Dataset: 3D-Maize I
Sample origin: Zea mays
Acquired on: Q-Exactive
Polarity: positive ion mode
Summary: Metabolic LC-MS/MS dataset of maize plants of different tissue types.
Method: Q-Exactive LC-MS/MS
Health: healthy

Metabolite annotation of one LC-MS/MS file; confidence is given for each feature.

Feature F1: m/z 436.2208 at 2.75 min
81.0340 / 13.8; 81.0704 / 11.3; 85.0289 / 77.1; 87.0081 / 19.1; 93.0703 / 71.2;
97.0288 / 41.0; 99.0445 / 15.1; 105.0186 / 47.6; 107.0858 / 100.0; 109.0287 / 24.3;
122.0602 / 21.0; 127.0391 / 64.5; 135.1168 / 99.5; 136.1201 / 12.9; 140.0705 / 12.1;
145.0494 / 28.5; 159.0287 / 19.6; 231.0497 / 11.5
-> The ion is C19H34NO10+. Confidence 1.00.
Peaks: 81.0340 C5H5O+ | 81.0704 C6H9+ | 85.0289 C4H5O2+ | 87.0081 C3H3O3+ | 93.0703 C7H9+ | 97.0288 C5H5O2+ | 99.0445 C5H7O2+ | 105.0186 C3H5O4+ | 107.0858 C8H11+ | 109.0287 C6H5O2+ | 127.0391 C6H7O3+ | 135.1168 C10H15+ | 145.0494 C6H9O4+ | 159.0287 C6H7O5+ | 231.0497 C9H11O7+

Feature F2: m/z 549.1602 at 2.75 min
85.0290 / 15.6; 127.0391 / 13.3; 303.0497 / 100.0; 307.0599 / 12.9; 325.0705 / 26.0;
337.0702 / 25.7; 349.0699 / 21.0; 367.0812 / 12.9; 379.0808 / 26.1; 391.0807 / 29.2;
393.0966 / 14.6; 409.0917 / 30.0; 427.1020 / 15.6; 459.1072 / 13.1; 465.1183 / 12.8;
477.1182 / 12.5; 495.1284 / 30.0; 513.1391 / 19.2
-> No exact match. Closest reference: Isoschaftoside, O=c1cc(-c2ccc(O)cc2)oc2c(C3OC(CO)C(O)C(O)C3O)c(O)c(C3OCC(O)C(O)C3O)c(O)c12 ([M+H]+ 565.1552), shifted by -15.9949 (-O). Ion C26H29O13+, neutral C26H28O13. The formula is firmer than the structure.
Peaks: 307.0599 C18H11O5+ | 325.0705 C18H13O6+ | 337.0702 C19H13O6+ | 367.0812 C20H15O7+ (loss of C6H14O6) | 427.1020 C22H19O9+ (loss of C4H10O4) | 459.1072 C26H19O8+ (loss of H10O5) | 465.1183 C25H21O9+ (loss of CH8O4) | 477.1182 C26H21O9+ (loss of H8O4) | 495.1284 C26H23O10+ (loss of 3 H2O) | 513.1391 C26H25O11+ (loss of 2 H2O)

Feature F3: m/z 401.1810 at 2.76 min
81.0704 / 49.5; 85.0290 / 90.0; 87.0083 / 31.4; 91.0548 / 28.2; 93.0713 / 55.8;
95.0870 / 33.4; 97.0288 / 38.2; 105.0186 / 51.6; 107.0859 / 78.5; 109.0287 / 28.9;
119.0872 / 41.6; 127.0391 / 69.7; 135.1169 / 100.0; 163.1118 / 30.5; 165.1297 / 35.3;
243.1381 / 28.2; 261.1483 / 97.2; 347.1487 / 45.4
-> The ion is C19H29O9+. Confidence 0.98.
Peaks: 81.0704 C6H9+ | 85.0290 C4H5O2+ | 87.0083 C3H3O3+ | 91.0548 C7H7+ | 97.0288 C5H5O2+ | 105.0186 C3H5O4+ | 107.0859 C8H11+ | 109.0287 C6H5O2+ | 127.0391 C6H7O3+ | 135.1169 C10H15+ | 163.1118 C11H15O+ | 243.1381 C16H19O2+ (loss of C3H10O7) | 261.1483 C16H21O3+ (loss of C3H8O6) | 347.1487 C19H23O6+ (loss of 3 H2O)

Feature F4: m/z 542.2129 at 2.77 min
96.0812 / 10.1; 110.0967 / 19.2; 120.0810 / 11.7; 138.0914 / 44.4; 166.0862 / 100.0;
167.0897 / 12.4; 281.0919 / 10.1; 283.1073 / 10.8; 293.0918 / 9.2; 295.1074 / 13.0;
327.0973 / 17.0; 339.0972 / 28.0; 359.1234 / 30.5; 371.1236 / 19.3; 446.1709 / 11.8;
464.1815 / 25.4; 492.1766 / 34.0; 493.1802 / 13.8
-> C27H32N3O9+; most likely C27H31N3O9 as [M+H]+. No structure assigned. Confidence 0.97.
Peaks: 96.0812 C6H10N+ | 110.0967 C7H12N+ | 120.0810 C8H10N+ | 138.0914 C8H12NO+ | 166.0862 C9H12NO2+ | 281.0919 C16H13N2O3+ | 283.1073 C16H15N2O3+ | 293.0918 C17H13N2O3+ | 295.1074 C17H15N2O3+ | 327.0973 C17H15N2O5+ | 339.0972 C18H15N2O5+ | 359.1234 C18H19N2O6+ (loss of C9H13NO3) | 371.1236 C19H19N2O6+ (loss of C8H13NO3) | 446.1709 C25H24N3O5+ (loss of C2H8O4) | 464.1815 C25H26N3O6+ (loss of C2H6O3) | 492.1766 C26H26N3O7+ (loss of CH6O2)

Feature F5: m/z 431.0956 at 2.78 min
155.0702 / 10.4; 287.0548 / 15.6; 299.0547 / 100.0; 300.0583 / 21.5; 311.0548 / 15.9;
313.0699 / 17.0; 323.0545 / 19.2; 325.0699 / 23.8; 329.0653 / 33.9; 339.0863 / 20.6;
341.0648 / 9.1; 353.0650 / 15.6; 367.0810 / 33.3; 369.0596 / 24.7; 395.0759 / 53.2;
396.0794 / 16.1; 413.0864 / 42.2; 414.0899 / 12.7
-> The ion is C21H19O10+. Class: Flavonoids. Confidence 0.99.
Peaks: 155.0702 C8H11O3+ | 287.0548 C15H11O6+ (loss of C6H8O4) | 299.0547 C16H11O6+ (loss of C5H8O4) | 311.0548 C17H11O6+ (loss of C4H8O4) | 313.0699 C17H13O6+ (loss of C4H6O4) | 323.0545 C18H11O6+ (loss of C3H8O4) | 325.0699 C18H13O6+ (loss of C3H6O4) | 329.0653 C17H13O7+ (loss of C4H6O3) | 339.0863 C19H15O6+ (loss of C2H4O4) | 341.0648 C18H13O7+ (loss of C3H6O3) | 353.0650 C19H13O7+ (loss of C2H6O3) | 367.0810 C20H15O7+ (loss of CH2O2 + H2O) | 369.0596 C19H13O8+ (loss of C2H6O2) | 395.0759 C21H15O8+ (loss of 2 H2O) | 413.0864 C21H17O9+ (loss of H2O)

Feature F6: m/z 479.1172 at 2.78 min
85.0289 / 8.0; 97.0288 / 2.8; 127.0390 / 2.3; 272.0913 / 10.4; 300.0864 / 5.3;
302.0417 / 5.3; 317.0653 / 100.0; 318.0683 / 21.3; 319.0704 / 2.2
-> Putatively Isorhamnetin-3-O-glucoside (C22H22O12, [M+H]+): COc1cc(-c2oc3cc(O)cc(O)c3c(=O)c2OC2OC(CO)C(O)C(O)C2O)ccc1O Isomers are not excluded.
Peaks: 85.0289 C4H5O2+ | 97.0288 C5H5O2+ | 127.0390 C6H7O3+ | 317.0653 C16H13O7+ (loss of C6H10O5)

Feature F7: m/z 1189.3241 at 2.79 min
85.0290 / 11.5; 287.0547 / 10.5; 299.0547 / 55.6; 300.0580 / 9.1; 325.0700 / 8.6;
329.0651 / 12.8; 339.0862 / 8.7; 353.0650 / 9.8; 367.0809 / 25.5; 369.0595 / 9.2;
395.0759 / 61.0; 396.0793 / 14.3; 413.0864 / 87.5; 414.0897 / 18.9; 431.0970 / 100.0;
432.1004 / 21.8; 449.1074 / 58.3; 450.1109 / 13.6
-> The ion is C54H61O30+. Class: Flavonoids. Confidence 0.99.
Peaks: 85.0290 C4H5O2+ | 287.0547 C15H11O6+ | 299.0547 C16H11O6+ | 325.0700 C18H13O6+ | 329.0651 C17H13O7+ | 339.0862 C19H15O6+ | 353.0650 C19H13O7+ | 367.0809 C20H15O7+ | 369.0595 C19H13O8+ | 395.0759 C21H15O8+ | 413.0864 C21H17O9+ | 431.0970 C21H19O10+ | 449.1074 C21H21O11+

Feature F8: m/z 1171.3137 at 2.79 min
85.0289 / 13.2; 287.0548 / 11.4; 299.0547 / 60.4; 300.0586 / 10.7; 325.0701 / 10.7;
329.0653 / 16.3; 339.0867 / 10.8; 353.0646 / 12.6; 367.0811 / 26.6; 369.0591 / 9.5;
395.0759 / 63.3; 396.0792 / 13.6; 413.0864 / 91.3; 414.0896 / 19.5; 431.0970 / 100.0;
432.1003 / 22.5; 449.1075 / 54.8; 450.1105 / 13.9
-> The ion is C54H59O29+. This ion alone may not settle the call. Confidence 0.96.
Peaks: 85.0289 C4H5O2+ | 287.0548 C15H11O6+ | 299.0547 C16H11O6+ | 325.0701 C18H13O6+ | 329.0653 C17H13O7+ | 339.0867 C19H15O6+ | 353.0646 C19H13O7+ | 367.0811 C20H15O7+ | 395.0759 C21H15O8+ | 413.0864 C21H17O9+ | 431.0970 C21H19O10+ | 449.1075 C21H21O11+

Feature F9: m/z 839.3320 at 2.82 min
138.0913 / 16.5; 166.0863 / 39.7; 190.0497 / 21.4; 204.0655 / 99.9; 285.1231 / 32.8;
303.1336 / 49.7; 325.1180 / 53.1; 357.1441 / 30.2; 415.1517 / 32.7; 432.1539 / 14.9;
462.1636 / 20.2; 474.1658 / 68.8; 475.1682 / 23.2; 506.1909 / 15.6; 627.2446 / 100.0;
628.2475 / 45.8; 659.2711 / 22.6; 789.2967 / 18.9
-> C41H51N4O15+; most likely C41H50N4O15 as [M+H]+. No structure assigned. Class: Tetrapyrroles and derivatives. Confidence 0.96.
Candidates for C41H50N4O15 [M+H]+, with the chance of each: Ep-PxB-2, COC(=O)C1C(=O)c2c([nH]c(Cc3[nH]c(C=O)c(C)c3CCOC3OC(CO)C(O)C(O)C3O)c2C)C1c1[nH]c(C=C2NC(=O)C(C(O)CO)=C2C)c(C)c1CCC(=O)O, p=0.30 | not listed, p=0.70
Peaks: 138.0913 C8H12NO+ | 166.0863 C9H12NO2+ | 190.0497 C10H8NO3+ | 204.0655 C11H10NO3+ | 285.1231 C16H17N2O3+ | 303.1336 C16H19N2O4+ | 325.1180 C18H17N2O4+ | 357.1441 C19H21N2O5+ | 415.1517 C21H23N2O7+ | 474.1658 C26H24N3O6+ | 789.2967 C40H45N4O13+ (loss of CH6O2)

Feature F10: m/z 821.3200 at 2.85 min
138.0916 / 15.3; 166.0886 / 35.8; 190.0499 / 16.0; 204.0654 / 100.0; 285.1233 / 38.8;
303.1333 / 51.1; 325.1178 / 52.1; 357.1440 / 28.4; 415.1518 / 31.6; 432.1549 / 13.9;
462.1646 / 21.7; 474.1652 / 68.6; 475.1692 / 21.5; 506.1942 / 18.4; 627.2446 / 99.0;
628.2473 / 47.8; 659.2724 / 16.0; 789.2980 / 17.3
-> C41H49N4O14+; most likely C41H48N4O14 as [M+H]+. No structure assigned. Class: Tetrapyrroles and derivatives. Confidence 0.95.
Candidates, with the chance of each: COC(=O)C1C(=O)c2c([nH]c(Cc3[nH]c(C=O)c(C)c3CCOC3OC(CO)C(O)C(O)C3O)c2C)C1c1[nH]c(C=C2NC(=O)C(C3CO3)=C2C)c(C)c1CCC(=O)O as [M+H]+ (in silico), p=0.08 | Ep-PxB-2, COC(=O)C1C(=O)c2c([nH]c(Cc3[nH]c(C=O)c(C)c3CCOC3OC(CO)C(O)C(O)C3O)c2C)C1c1[nH]c(C=C2NC(=O)C(C(O)CO)=C2C)c(C)c1CCC(=O)O as [M+H-H2O]+, p=0.05 | not listed, p=0.87
Peaks: 138.0916 C8H12NO+ | 190.0499 C10H8NO3+ | 204.0654 C11H10NO3+ | 285.1233 C16H17N2O3+ | 303.1333 C16H19N2O4+ | 325.1178 C18H17N2O4+ | 357.1440 C19H21N2O5+ | 415.1518 C21H23N2O7+ | 432.1549 C24H22N3O5+ | 474.1652 C26H24N3O6+ | 506.1942 C27H28N3O7+ | 659.2724 C35H39N4O9+ (loss of C6H10O5) | 789.2980 C40H45N4O13+ (loss of CH4O)

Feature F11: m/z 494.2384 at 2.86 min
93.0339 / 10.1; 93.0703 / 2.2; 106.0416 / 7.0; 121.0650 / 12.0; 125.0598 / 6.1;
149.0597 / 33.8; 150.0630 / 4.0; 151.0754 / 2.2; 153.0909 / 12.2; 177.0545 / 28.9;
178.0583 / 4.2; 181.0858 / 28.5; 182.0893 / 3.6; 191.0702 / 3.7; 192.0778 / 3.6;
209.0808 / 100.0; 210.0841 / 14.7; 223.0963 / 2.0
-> C25H36NO9+; most likely C25H32O9 as [M+NH4]+. No structure assigned. Confidence 0.99.
Candidates for C25H32O9 [M+NH4]+, with the chance of each: COc1cc(C(OC(C)=O)C(C)Oc2c(OC)cc(C=CCO)cc2OC)cc(OC)c1OC, p=0.12 | not listed, p=0.88
Peaks: 93.0339 C6H5O+ | 121.0650 C8H9O+ | 125.0598 C7H9O2+ | 149.0597 C9H9O2+ | 153.0909 C9H13O2+ | 177.0545 C10H9O3+ | 181.0858 C10H13O3+ | 209.0808 C11H13O4+

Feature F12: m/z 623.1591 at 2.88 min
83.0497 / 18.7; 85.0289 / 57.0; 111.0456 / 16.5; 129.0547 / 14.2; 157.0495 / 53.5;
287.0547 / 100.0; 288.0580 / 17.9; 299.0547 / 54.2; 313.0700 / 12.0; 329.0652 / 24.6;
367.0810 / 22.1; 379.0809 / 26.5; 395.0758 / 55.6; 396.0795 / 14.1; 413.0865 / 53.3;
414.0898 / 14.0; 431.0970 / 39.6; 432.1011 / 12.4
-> C28H31O16+; most likely C28H30O16 as [M+H]+. No structure assigned. Confidence 0.94.
Peaks: 83.0497 C5H7O+ | 85.0289 C4H5O2+ | 129.0547 C6H9O3+ | 157.0495 C7H9O4+ | 287.0547 C15H11O6+ | 299.0547 C16H11O6+ | 313.0700 C17H13O6+ | 329.0652 C17H13O7+ | 367.0810 C20H15O7+ | 379.0809 C21H15O7+ | 395.0758 C21H15O8+ | 413.0865 C21H17O9+ | 431.0970 C21H19O10+ (loss of C7H12O6)

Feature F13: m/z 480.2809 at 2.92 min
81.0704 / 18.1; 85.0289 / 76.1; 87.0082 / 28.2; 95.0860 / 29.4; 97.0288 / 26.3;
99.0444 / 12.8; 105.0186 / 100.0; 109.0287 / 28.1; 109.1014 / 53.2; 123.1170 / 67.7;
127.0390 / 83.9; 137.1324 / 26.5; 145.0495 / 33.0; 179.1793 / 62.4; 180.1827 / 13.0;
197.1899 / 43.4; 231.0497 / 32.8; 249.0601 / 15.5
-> C22H42NO10+; most likely C22H38O10 as [M+NH4]+. No structure assigned. Confidence 0.99.
Peaks: 81.0704 C6H9+ | 85.0289 C4H5O2+ | 87.0082 C3H3O3+ | 95.0860 C7H11+ | 97.0288 C5H5O2+ | 99.0444 C5H7O2+ | 105.0186 C3H5O4+ | 109.0287 C6H5O2+ | 109.1014 C8H13+ | 123.1170 C9H15+ | 127.0390 C6H7O3+ | 137.1324 C10H17+ | 145.0495 C6H9O4+ | 179.1793 C13H23+ | 197.1899 C13H25O+ | 231.0497 C9H11O7+ | 249.0601 C9H13O8+

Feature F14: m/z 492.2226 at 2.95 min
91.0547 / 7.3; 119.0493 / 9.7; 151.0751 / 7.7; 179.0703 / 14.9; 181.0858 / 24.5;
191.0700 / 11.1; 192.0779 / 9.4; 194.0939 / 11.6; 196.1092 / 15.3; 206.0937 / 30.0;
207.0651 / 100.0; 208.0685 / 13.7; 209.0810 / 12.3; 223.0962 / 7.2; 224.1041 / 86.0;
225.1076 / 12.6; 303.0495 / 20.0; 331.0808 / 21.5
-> C25H34NO9+; most likely C25H30O9 as [M+NH4]+. No structure assigned. Confidence 0.96.
Candidates for C25H30O9 [M+NH4]+, with the chance of each: COc1cc(C(OC(C)=O)C(C)Oc2c(OC)cc(C=CC=O)cc2OC)cc(OC)c1OC (in silico), p=0.19 | not listed, p=0.81
Peaks: 91.0547 C7H7+ | 119.0493 C8H7O+ | 151.0751 C9H11O2+ | 179.0703 C10H11O3+ | 181.0858 C10H13O3+ | 191.0700 C11H11O3+ | 194.0939 C11H14O3+• | 196.1092 C11H16O3+• | 206.0937 C12H14O3+• | 207.0651 C11H11O4+ | 209.0810 C11H13O4+ | 223.0962 C12H15O4+ | 224.1041 C12H16O4+• | 303.0495 C15H11O7+ (loss of C10H23NO2) | 331.0808 C17H15O7+ (loss of C8H19NO2)

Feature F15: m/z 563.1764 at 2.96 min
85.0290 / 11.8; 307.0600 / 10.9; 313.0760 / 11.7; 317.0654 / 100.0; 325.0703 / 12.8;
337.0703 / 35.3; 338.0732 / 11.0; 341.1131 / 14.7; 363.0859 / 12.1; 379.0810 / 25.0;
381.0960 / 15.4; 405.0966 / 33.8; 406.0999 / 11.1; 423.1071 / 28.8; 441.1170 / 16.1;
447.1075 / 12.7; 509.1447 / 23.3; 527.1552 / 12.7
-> C27H31O13+; most likely C27H30O13 as [M+H]+. No structure assigned. Confidence 0.96.
Peaks: 85.0290 C4H5O2+ | 307.0600 C18H11O5+ | 313.0760 C10H17O11+ | 317.0654 C16H13O7+ | 325.0703 C18H13O6+ | 337.0703 C19H13O6+ | 381.0960 C21H17O7+ (loss of C6H14O6) | 441.1170 C23H21O9+ (loss of C4H10O4) | 447.1075 C25H19O8+ (loss of C2H12O5) | 509.1447 C27H25O10+ (loss of 3 H2O) | 527.1552 C27H27O11+ (loss of 2 H2O)

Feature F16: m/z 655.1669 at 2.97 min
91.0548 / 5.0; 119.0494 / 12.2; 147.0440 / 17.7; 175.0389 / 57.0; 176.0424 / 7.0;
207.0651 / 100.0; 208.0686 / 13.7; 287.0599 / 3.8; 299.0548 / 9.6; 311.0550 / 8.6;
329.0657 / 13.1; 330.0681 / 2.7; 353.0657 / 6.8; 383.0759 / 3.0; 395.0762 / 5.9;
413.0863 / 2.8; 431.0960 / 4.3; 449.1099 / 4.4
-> C32H31O15+; most likely C32H30O15 as [M+H]+. No structure assigned. Class: Flavonoids. Confidence 0.97.
Candidates for C32H30O15 [M+H]+, with the chance of each: COc1cc(C=CC(=O)OC2C(c3c(O)cc4oc(-c5ccc(O)c(O)c5)cc(=O)c4c3O)OC(CO)C(O)C2O)cc(OC)c1O (in silico), p=0.16 | COc1cc(C=CC(=O)Oc2cc3oc(-c4ccc(O)c(O)c4)cc(=O)c3c(O)c2C2OC(CO)C(O)C(O)C2O)cc(OC)c1O (in silico), p=0.05 | not listed, p=0.79
Peaks: 91.0548 C7H7+ | 119.0494 C8H7O+ | 147.0440 C9H7O2+ | 175.0389 C10H7O3+ | 207.0651 C11H11O4+ | 299.0548 C16H11O6+ | 311.0550 C17H11O6+ | 329.0657 C17H13O7+ | 353.0657 C19H13O7+ | 395.0762 C21H15O8+ | 431.0960 C21H19O10+ | 449.1099 C21H21O11+

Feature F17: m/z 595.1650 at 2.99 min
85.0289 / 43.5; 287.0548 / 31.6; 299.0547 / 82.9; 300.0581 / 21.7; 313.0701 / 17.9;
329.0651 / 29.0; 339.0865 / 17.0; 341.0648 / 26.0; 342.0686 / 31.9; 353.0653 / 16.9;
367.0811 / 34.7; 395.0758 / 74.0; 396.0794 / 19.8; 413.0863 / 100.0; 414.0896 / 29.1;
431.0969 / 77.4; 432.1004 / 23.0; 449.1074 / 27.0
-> The ion is C27H31O15+. Confidence 1.00.
Peaks: 85.0289 C4H5O2+ | 287.0548 C15H11O6+ | 299.0547 C16H11O6+ | 313.0701 C17H13O6+ | 329.0651 C17H13O7+ | 339.0865 C19H15O6+ | 341.0648 C18H13O7+ | 353.0653 C19H13O7+ | 367.0811 C20H15O7+ | 413.0863 C21H17O9+ (loss of C6H14O6) | 431.0969 C21H19O10+ (loss of C6H12O5) | 449.1074 C21H21O11+ (loss of C6H10O4)

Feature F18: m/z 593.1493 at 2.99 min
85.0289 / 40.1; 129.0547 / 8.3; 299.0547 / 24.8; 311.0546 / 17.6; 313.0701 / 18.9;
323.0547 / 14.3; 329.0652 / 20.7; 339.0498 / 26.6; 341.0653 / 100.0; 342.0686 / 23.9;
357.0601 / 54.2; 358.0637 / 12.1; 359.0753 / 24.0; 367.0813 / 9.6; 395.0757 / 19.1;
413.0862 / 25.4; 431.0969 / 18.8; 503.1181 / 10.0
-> C27H29O15+; most likely C27H28O15 as [M+H]+. No structure assigned. Class: Flavonoids. Confidence 0.97.
Peaks: 85.0289 C4H5O2+ | 129.0547 C6H9O3+ | 299.0547 C16H11O6+ | 311.0546 C17H11O6+ | 313.0701 C17H13O6+ | 323.0547 C18H11O6+ | 329.0652 C17H13O7+ | 339.0498 C18H11O7+ | 341.0653 C18H13O7+ | 357.0601 C18H13O8+ | 359.0753 C18H15O8+ | 367.0813 C20H15O7+ | 395.0757 C21H15O8+ (loss of C6H14O7) | 413.0862 C21H17O9+ (loss of C6H12O6) | 431.0969 C21H19O10+ (loss of C6H10O5) | 503.1181 C24H23O12+ (loss of C3H6O3)

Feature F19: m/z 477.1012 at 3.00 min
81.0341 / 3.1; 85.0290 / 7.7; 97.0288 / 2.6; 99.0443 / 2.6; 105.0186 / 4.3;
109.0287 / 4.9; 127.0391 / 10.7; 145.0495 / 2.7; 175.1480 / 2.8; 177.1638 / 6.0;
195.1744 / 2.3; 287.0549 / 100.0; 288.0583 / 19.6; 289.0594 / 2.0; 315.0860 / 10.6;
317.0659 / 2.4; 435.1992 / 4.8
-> C22H21O12+; most likely C22H20O12 as [M+H]+. No structure assigned. Class: Flavonoids. Confidence 0.96.
Candidates for C22H20O12 [M+H]+, with the chance of each: O=C(O)CC1OC(Oc2c(-c3ccc(O)cc3)oc3cc(O)cc(O)c3c2=O)C(O)C(O)C1O, p=0.16 | not listed, p=0.84
Peaks: 85.0290 C4H5O2+ | 105.0186 C3H5O4+ | 109.0287 C6H5O2+ | 127.0391 C6H7O3+ | 287.0549 C15H11O6+ (loss of C7H10O6) | 315.0860 C17H15O6+ (loss of C5H6O6)

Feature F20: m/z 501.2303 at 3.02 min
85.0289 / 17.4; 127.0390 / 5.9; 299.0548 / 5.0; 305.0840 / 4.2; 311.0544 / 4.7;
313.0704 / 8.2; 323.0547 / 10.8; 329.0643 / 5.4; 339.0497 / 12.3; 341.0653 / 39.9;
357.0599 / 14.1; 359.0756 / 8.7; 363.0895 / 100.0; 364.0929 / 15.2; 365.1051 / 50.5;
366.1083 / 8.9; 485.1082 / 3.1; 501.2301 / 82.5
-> C22H38NaO11+; most likely C22H38O11 as [M+Na]+. No structure assigned. Confidence 0.99.
Candidates for C22H38O11 [M+Na]+, with the chance of each: C=CC(C)(CCC=C(C)C)OC1OC(COC2OC(CO)C(O)C(O)C2O)C(O)C(O)C1O (in silico), p=0.09 | Jasminoside N, CC(C)=CCCC(C)=CCOC1OC(COC2OC(CO)C(O)C(O)C2O)C(O)C(O)C1O, p=0.06 | C=CC(C)(CCC=C(C)C)OC1OC(CO)C(OC2OC(CO)C(O)C(O)C2O)C(O)C1O, p=0.06 | not listed, p=0.79
Peaks: 85.0289 C4H5O2+ | 127.0390 C6H7O3+ | 305.0840 C10H18NaO9+ (loss of C12H20O2) | 363.0895 C12H20NaO11+ (loss of C10H18) | 365.1051 C12H22NaO11+ (loss of C10H16) | 501.2301 C22H38NaO11+ (precursor)

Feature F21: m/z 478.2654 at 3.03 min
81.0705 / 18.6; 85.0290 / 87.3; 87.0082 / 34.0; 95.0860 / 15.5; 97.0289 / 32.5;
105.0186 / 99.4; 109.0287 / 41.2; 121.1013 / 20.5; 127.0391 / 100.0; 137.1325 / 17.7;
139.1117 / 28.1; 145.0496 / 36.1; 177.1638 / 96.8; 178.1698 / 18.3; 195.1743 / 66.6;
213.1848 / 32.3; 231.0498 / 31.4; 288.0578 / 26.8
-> C22H40NO10+; most likely C22H36O10 as [M+NH4]+. No structure assigned. Confidence 0.96.
Peaks: 81.0705 C6H9+ | 85.0290 C4H5O2+ | 87.0082 C3H3O3+ | 95.0860 C7H11+ | 97.0289 C5H5O2+ | 105.0186 C3H5O4+ | 109.0287 C6H5O2+ | 121.1013 C9H13+ | 127.0391 C6H7O3+ | 137.1325 C10H17+ | 139.1117 C9H15O+ | 145.0496 C6H9O4+ | 177.1638 C13H21+ | 195.1743 C13H23O+ | 213.1848 C13H25O2+ | 231.0498 C9H11O7+

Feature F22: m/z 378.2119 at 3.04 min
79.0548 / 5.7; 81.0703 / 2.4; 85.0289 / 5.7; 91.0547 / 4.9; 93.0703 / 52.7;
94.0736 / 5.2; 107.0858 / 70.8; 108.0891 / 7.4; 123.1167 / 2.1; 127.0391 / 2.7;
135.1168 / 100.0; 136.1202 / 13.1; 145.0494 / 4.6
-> C17H32NO8+; most likely C17H28O8 as [M+NH4]+. No structure assigned. Confidence 0.99.
Peaks: 79.0548 C6H7+ | 85.0289 C4H5O2+ | 91.0547 C7H7+ | 93.0703 C7H9+ | 107.0858 C8H11+ | 135.1168 C10H15+ | 145.0494 C6H9O4+

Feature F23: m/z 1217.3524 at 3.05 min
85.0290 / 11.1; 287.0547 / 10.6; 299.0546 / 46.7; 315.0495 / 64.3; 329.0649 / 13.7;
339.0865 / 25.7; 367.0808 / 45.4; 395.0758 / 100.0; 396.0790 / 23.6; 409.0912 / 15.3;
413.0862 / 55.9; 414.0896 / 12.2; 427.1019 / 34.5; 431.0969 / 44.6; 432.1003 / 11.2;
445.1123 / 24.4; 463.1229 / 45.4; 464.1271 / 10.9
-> The ion is C56H65O30+. Confidence 0.96.
Peaks: 85.0290 C4H5O2+ | 287.0547 C15H11O6+ | 299.0546 C16H11O6+ | 315.0495 C16H11O7+ | 329.0649 C17H13O7+ | 339.0865 C19H15O6+ | 367.0808 C20H15O7+ | 395.0758 C21H15O8+ | 409.0912 C22H17O8+ | 413.0862 C21H17O9+ | 427.1019 C22H19O9+ | 431.0969 C21H19O10+ | 445.1123 C22H21O10+ | 463.1229 C22H23O11+

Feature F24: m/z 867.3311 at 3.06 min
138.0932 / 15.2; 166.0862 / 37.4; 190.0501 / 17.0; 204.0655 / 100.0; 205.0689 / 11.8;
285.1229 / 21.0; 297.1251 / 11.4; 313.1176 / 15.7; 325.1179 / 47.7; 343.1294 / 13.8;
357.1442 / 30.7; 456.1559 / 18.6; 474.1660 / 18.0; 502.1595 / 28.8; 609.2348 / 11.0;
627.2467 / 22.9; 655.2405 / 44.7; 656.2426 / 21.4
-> Tentative composition C42H51N4O16+. Confidence 0.59.
Peaks: 166.0862 C9H12NO2+ | 190.0501 C10H8NO3+ | 204.0655 C11H10NO3+ | 285.1229 C16H17N2O3+ | 297.1251 C17H17N2O3+ | 313.1176 C17H17N2O4+ | 325.1179 C18H17N2O4+ | 343.1294 C18H19N2O5+ | 357.1442 C19H21N2O5+ | 474.1660 C26H24N3O6+

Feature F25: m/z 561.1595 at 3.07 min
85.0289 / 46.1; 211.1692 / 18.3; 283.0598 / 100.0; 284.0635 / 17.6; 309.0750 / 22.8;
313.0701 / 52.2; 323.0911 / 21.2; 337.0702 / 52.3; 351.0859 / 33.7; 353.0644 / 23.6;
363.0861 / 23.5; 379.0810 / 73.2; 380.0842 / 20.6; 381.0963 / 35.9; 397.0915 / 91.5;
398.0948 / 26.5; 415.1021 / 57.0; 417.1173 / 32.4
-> [M+H]+ of C27H28O13: cassiaoccidentalin A, CC1OC(c2c(O)cc3oc(-c4ccc(O)cc4)cc(=O)c3c2O)C(OC2OC(C)C(O)C(O)C2O)C(=O)C1O, or an isomer much like it. Class: Flavonoids. Confidence 0.91.
Candidates for C27H28O13 [M+H]+, with the chance of each: cassiaoccidentalin A, CC1OC(c2c(O)cc3oc(-c4ccc(O)cc4)cc(=O)c3c2O)C(OC2OC(C)C(O)C(O)C2O)C(=O)C1O, p=0.17 | CC1OC(c2c(O)cc(O)c3c(=O)cc(-c4ccc(O)cc4)oc23)C(OC2OC(C)C(O)C(O)C2O)C(=O)C1O, p=0.04 | not listed, p=0.79
Peaks: 85.0289 C4H5O2+ | 283.0598 C16H11O5+ | 309.0750 C18H13O5+ | 313.0701 C17H13O6+ | 323.0911 C19H15O5+ | 337.0702 C19H13O6+ | 351.0859 C20H15O6+ | 363.0861 C21H15O6+ (loss of C6H14O7) | 379.0810 C21H15O7+ (loss of C6H14O6) | 381.0963 C21H17O7+ (loss of C6H12O6) | 397.0915 C21H17O8+ (loss of C6H12O5) | 415.1021 C21H19O9+ (loss of C6H10O4) | 417.1173 C21H21O9+ (loss of C6H8O4)

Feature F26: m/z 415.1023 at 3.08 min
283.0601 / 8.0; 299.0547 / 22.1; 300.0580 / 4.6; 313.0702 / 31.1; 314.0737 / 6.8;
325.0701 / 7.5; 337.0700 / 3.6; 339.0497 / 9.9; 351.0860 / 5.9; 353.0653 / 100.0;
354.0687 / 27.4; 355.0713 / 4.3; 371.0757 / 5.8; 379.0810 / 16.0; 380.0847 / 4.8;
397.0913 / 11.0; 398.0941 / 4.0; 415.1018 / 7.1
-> The ion is C21H19O9+. Class: Flavonoids. May be an in-source fragment. Confidence 1.00.
Peaks: 283.0601 C16H11O5+ (loss of C5H8O4) | 299.0547 C16H11O6+ (loss of C5H8O3) | 313.0702 C17H13O6+ (loss of C4H6O3) | 325.0701 C18H13O6+ (loss of C3H6O3) | 339.0497 C18H11O7+ (loss of C3H8O2) | 351.0860 C20H15O6+ (loss of CH2O2 + H2O) | 353.0653 C19H13O7+ (loss of C2H6O2) | 371.0757 C19H15O8+ (loss of C2H4O) | 379.0810 C21H15O7+ (loss of 2 H2O) | 397.0913 C21H17O8+ (loss of H2O) | 415.1018 C21H19O9+ (precursor)

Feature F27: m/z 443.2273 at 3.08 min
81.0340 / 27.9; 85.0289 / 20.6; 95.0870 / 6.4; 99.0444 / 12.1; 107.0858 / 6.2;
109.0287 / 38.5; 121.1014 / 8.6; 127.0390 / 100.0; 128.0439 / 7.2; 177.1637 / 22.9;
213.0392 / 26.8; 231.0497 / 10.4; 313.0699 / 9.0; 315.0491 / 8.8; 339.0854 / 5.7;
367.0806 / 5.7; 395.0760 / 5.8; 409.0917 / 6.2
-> The ion is C22H35O9+. Confidence 0.95.
Peaks: 81.0340 C5H5O+ | 85.0289 C4H5O2+ | 99.0444 C5H7O2+ | 107.0858 C8H11+ | 109.0287 C6H5O2+ | 121.1014 C9H13+ | 127.0390 C6H7O3+ | 177.1637 C13H21+ | 213.0392 C9H9O6+ | 231.0497 C9H11O7+

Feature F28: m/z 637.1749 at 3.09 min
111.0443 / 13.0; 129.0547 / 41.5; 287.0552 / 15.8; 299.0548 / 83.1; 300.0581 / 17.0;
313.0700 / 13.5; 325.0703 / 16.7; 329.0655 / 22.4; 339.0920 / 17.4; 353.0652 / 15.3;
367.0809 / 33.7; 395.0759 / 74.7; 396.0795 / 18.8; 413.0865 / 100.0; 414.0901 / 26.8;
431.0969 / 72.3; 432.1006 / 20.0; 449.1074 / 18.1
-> C29H33O16+; most likely C29H32O16 as [M+H]+. No structure assigned. Confidence 0.99.
Peaks: 111.0443 C6H7O2+ | 129.0547 C6H9O3+ | 287.0552 C15H11O6+ | 299.0548 C16H11O6+ | 313.0700 C17H13O6+ | 325.0703 C18H13O6+ | 329.0655 C17H13O7+ | 339.0920 C12H19O11+ | 353.0652 C19H13O7+ | 367.0809 C20H15O7+ | 395.0759 C21H15O8+ | 413.0865 C21H17O9+ | 431.0969 C21H19O10+ | 449.1074 C21H21O11+ (loss of C8H12O5)

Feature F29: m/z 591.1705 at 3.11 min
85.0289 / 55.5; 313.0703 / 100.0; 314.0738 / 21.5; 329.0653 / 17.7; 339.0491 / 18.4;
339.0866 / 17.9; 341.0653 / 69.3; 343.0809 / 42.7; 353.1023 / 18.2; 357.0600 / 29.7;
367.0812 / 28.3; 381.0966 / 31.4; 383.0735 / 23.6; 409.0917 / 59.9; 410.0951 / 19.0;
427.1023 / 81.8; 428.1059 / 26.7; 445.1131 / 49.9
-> C28H31O14+; most likely C28H30O14 as [M+H]+. No structure assigned. Class: Flavonoids. Confidence 0.95.
Candidates for C28H30O14 [M+H]+, with the chance of each: COc1cc(-c2cc(=O)c3c(O)c(C4OC(C)C(O)C(=O)C4OC4OC(C)C(O)C(O)C4O)c(O)cc3o2)ccc1O (in silico), p=0.13 | not listed, p=0.87
Peaks: 85.0289 C4H5O2+ | 313.0703 C17H13O6+ | 329.0653 C17H13O7+ | 339.0491 C18H11O7+ | 339.0866 C19H15O6+ | 341.0653 C18H13O7+ | 343.0809 C18H15O7+ | 353.1023 C20H17O6+ | 357.0600 C18H13O8+ | 367.0812 C20H15O7+ | 381.0966 C21H17O7+ | 409.0917 C22H17O8+ (loss of C6H14O6) | 427.1023 C22H19O9+ (loss of C6H12O5) | 445.1131 C22H21O10+ (loss of C6H10O4)
